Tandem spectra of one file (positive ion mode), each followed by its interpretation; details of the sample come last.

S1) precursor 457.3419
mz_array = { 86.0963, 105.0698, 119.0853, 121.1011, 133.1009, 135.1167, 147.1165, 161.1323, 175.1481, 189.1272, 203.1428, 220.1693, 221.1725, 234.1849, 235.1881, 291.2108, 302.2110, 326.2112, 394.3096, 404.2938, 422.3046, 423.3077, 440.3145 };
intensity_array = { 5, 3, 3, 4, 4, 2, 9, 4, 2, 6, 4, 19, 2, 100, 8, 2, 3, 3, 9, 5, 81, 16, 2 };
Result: C28H45N2O3+; most likely C28H41NO3 as [M+NH4]+. No structure assigned. (p = 0.99). Observed at 7.6 min.
Peaks:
- 422.3046 C28H40NO2+ (loss of H2O + NH3)
- 404.2938 C28H38NO+ (loss of 2 H2O + NH3)
- 394.3096 C27H40NO+ (loss of CH5NO2)
- 234.1849 C15H24NO+
- 220.1693 C14H22NO+
- 203.1428 C14H19O+
- 189.1272 C13H17O+
- 147.1165 C11H15+
- 86.0963 C5H12N+

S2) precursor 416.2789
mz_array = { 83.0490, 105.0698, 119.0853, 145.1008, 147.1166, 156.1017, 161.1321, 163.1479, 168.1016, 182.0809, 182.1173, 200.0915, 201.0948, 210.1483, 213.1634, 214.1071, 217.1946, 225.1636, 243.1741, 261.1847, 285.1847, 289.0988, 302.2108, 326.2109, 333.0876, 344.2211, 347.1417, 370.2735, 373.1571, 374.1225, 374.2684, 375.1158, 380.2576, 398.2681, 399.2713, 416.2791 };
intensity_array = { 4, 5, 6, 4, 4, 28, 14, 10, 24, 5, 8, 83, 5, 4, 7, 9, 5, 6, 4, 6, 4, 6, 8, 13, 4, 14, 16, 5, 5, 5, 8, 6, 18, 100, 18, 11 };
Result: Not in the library, but it fragments like a known compound (CCC(C)c1c(O)c(C(=O)C2C3C(C)CC(C)CC3C=CC2C2(C)OC2C)c(O)n1C) offset by -14.0157 = -CH2. Ion C25H38NO4+, neutral C25H37NO4. Probably one CH2 fewer (demethylated form or lower homolog); the site is not known. The formula is firmer than the structure. Observed at 7.6 min.
Peaks:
- 416.2791 C25H38NO4+ precursor
- 398.2681 C25H36NO3+ (loss of H2O)
- 380.2576 C25H34NO2+ (loss of 2 H2O)
- 374.2684 C23H36NO3+ (loss of C2H2O)
- 370.2735 C24H36NO2+ (loss of CH2O2)
- 344.2211 C21H30NO3+ (loss of C4H8O)
- 326.2109 C21H28NO2+ (loss of C4H10O2)
- 302.2108 C19H28NO2+ (loss of C6H10O2)
- 285.1847 C19H25O2+ (loss of C6H13NO2)
- 261.1847 C17H25O2+ (loss of C8H13NO2)
- 243.1741 C17H23O+ (loss of C8H15NO3)
- 225.1636 C17H21+ (loss of C8H17NO4)
- 217.1946 C16H25+ (loss of C9H13NO4)
- 214.1071 C10H16NO4+
- 213.1634 C16H21+
- 210.1483 C12H20NO2+
- 200.0915 C9H14NO4+
- 182.1173 C10H16NO2+
- 182.0809 C9H12NO3+
- 168.1016 C9H14NO2+
- 163.1479 C12H19+
- 161.1321 C12H17+
- 156.1017 C8H14NO2+
- 147.1166 C11H15+
- 145.1008 C11H13+
- 119.0853 C9H11+
- 105.0698 C8H9+
- 83.0490 C5H7O+

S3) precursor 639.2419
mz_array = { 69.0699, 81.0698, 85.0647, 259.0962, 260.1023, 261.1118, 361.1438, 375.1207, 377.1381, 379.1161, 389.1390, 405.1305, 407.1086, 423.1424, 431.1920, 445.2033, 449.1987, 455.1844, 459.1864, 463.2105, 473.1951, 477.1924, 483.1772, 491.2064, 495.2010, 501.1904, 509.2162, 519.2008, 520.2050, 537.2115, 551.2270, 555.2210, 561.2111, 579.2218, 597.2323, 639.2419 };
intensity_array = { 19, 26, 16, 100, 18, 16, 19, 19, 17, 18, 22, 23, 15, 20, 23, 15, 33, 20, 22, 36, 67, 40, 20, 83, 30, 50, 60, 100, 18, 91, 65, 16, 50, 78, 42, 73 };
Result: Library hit: C1CC(C)OC2(C=C3C(=CO2)C(=O)C(C)(OC(C)=O)C(=O)C3=C2C(=O)C(C)(OC(C)=O)C(=O)C3=COC4(CCCC(C)O4)CC32)C1; C34H38O12; [M+H]+. Observed at 7.6 min.
Peaks:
- 639.2419 C34H39O12+ precursor
- 597.2323 C32H37O11+ (loss of C2H2O)
- 579.2218 C32H35O10+ (loss of C2H4O2)
- 561.2111 C32H33O9+ (loss of C2H6O3)
- 555.2210 C30H35O10+ (loss of C4H4O2)
- 551.2270 C31H35O9+ (loss of C3H4O3)
- 537.2115 C30H33O9+ (loss of C4H6O3)
- 519.2008 C30H31O8+ (loss of C4H8O4)
- 509.2162 C29H33O8+ (loss of C5H6O4)
- 501.1904 C30H29O7+ (loss of C4H10O5)
- 495.2010 C28H31O8+ (loss of C6H8O4)
- 491.2064 C29H31O7+ (loss of C5H8O5)
- 473.1951 C29H29O6+ (loss of C5H10O6)
- 463.2105 C28H31O6+ (loss of C6H8O6)
- 459.1864 C21H31O11+ (loss of C13H8O)
- 455.1844 C29H27O5+ (loss of C5H12O7)
- 431.1920 C20H31O10+
- 423.1424 C24H23O7+
- 389.1390 C24H21O5+
- 379.1161 C22H19O6+
- 377.1381 C23H21O5+
- 375.1207 C23H19O5+
- 361.1438 C23H21O4+
- 261.1118 C15H17O4+
- 259.0962 C15H15O4+
- 85.0647 C5H9O+
- 81.0698 C6H9+
- 69.0699 C5H9+

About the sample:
Species: Alternaria
MS platform: Q Exactive
Study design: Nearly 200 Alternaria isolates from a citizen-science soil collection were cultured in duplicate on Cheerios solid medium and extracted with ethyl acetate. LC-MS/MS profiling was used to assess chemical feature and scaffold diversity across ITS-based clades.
Material: fungal culture extract
Time: 3 weeks
Extract: ethyl acetate
Method: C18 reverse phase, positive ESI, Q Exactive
Title: Chemical and Genetic Fungal Diversity
Repository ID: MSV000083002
